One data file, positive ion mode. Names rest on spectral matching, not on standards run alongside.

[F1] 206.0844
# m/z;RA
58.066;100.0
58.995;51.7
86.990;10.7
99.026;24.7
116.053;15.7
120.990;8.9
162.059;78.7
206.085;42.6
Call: Composition C8H16NO3S+; not identified further. Class: Carboxylic acids and derivatives. It comes off at 4.8 min. CE 53.
Annotated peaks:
- 58.066 = C3H8N+
- 58.995 = C2H3S+
- 86.990 = C3H3OS+
- 99.026 = C5H7S+
- 116.053 = C5H10NS+ (loss of C3H6O3)
- 162.059 = C6H12NO2S+ (loss of C2H4O)
- 206.085 = precursor

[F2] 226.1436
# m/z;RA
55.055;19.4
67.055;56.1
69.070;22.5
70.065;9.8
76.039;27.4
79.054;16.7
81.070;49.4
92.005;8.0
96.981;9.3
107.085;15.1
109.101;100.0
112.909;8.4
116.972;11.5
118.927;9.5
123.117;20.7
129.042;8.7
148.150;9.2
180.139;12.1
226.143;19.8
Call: Composition C12H20NO3+; not identified further. It comes off at 4.8 min. CE 53.
Annotated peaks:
- 55.055 = C4H7+
- 67.055 = C5H7+
- 69.070 = C5H9+
- 70.065 = C4H8N+
- 76.039 = C2H6NO2+
- 79.054 = C6H7+
- 81.070 = C6H9+
- 107.085 = C8H11+
- 109.101 = C8H13+
- 123.117 = C9H15+
- 180.139 = C11H18NO+ (loss of CH2O2)
- 226.143 = precursor

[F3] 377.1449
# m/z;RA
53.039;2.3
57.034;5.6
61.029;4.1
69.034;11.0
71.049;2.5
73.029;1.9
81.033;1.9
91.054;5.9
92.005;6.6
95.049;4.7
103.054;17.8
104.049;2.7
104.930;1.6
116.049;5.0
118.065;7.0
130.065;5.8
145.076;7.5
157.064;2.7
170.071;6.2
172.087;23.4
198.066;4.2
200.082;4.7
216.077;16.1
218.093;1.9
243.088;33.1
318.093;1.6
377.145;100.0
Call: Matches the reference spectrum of Riboflavin. Formula C17H20N4O6, ion [M+H]+, structure Cc1cc2nc3c(=O)[nH]c(=O)nc-3n(CC(O)C(O)C(O)CO)c2cc1C. Stereochemistry is not determined. Compound class: Organoheterocyclic compounds > Pteridines and derivatives. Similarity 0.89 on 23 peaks. It comes off at 4.9 min. CE 53.
Annotated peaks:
- 53.039 = C4H5+
- 57.034 = C3H5O+
- 61.029 = C2H5O2+
- 69.034 = C4H5O+
- 71.049 = C4H7O+
- 73.029 = C3H5O2+
- 81.033 = C5H5O+
- 91.054 = C7H7+
- 95.049 = C6H7O+
- 103.054 = C8H7+
- 104.049 = C7H6N+
- 116.049 = C8H6N+
- 118.065 = C8H8N+
- 130.065 = C9H8N+
- 145.076 = C9H9N2+
- 170.071 = C10H8N3+
- 172.087 = C10H10N3+
- 198.066 = C11H8N3O+
- 200.082 = C11H10N3O+
- 216.077 = C11H10N3O2+
- 218.093 = C11H12N3O2+
- 243.088 = C12H11N4O2+ (*n1c2nc(=O)[nH]c(=O)c-2nc2cc(C)c(C)cc21)
- 377.145 = precursor

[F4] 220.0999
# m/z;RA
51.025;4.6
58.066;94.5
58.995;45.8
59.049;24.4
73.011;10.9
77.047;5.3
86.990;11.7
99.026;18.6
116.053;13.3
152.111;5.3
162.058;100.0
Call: C9H18NO3S+; most likely C9H17NO3S as [M+H]+. No structure assigned. Class: Carboxylic acids and derivatives. It comes off at 4.9 min. CE 53.
Annotated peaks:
- 58.066 = C3H8N+
- 58.995 = C2H3S+
- 59.049 = C3H7O+
- 73.011 = C3H5S+
- 86.990 = C3H3OS+
- 99.026 = C5H7S+
- 116.053 = C5H10NS+
- 162.058 = C6H12NO2S+ (loss of C3H6O)

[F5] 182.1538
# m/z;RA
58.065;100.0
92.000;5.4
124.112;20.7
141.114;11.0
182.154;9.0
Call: Composition C11H20NO+; not identified further. It comes off at 4.9 min. CE 53.
Annotated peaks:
- 58.065 = C3H8N+
- 124.112 = C8H14N+ (loss of C3H6O)
- 182.154 = precursor

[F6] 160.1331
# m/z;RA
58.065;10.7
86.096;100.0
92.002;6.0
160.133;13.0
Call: Composition C8H18NO2+; not identified further. It comes off at 4.9 min. CE 53.
Annotated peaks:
- 58.065 = C3H8N+
- 86.096 = C5H12N+ (loss of C3H6O2)
- 160.133 = precursor

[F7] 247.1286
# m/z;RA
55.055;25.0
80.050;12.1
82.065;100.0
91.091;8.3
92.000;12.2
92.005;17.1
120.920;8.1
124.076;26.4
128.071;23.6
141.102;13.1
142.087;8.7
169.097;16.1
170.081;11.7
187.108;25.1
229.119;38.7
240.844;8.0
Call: C10H19N2O5+; most likely C10H18N2O5 as [M+H]+. No structure assigned. Class: Carboxylic acids and derivatives. It comes off at 4.9 min. CE 53.
Annotated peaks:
- 55.055 = C4H7+
- 80.050 = C5H6N+
- 82.065 = C5H8N+
- 92.000 = C4N2O+•
- 124.076 = C7H10NO+
- 128.071 = C6H10NO2+
- 141.102 = C7H13N2O+
- 142.087 = C7H12NO2+
- 169.097 = C8H13N2O2+ (loss of C2H6O3)
- 170.081 = C8H12NO3+ (loss of C2H7NO2)
- 187.108 = C8H15N2O3+ (loss of C2H4O2)
- 229.119 = C10H17N2O4+ (loss of H2O)
Possible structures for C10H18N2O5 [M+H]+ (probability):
- CC(=O)NCC(O)CCC(NC(C)=O)C(=O)O (in silico) (0.13)
- other (0.87)

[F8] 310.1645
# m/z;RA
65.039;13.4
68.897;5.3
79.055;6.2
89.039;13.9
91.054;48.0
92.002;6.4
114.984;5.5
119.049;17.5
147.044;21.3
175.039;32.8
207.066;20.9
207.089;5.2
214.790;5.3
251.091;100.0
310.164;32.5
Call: [M]+, C16H24NO5, [N+](C)(C)(C)CCOC(=O)C=Cc1cc(OC)c(O)c(OC)c1, Sinapine [level 2]. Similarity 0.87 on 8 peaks. It comes off at 5.0 min. CE 53.
Annotated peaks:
- 65.039 = C5H5+
- 79.055 = C6H7+
- 89.039 = C7H5+
- 91.054 = C7H7+ benzyl/tropylium
- 119.049 = C8H7O+
- 147.044 = C9H7O2+ coumaroyl acylium
- 207.066 = C11H11O4+ (*C(=O)C=Cc1cc(OC)c(O)c(OC)c1)
- 251.091 = C13H15O5+ (*CCOC(=O)C=Cc1cc(OC)c(O)c(OC)c1)
- 310.164 = precursor

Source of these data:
MS platform: Thermo Q Exactive Orbitrap
Run type: pooled QC
Run details: treatment group: Quality Control; chromatography: HILIC; Merck SeQuant ZIC-HILIC (150 x 2.1 mm, 5 µm); sample source: Quality Control
Data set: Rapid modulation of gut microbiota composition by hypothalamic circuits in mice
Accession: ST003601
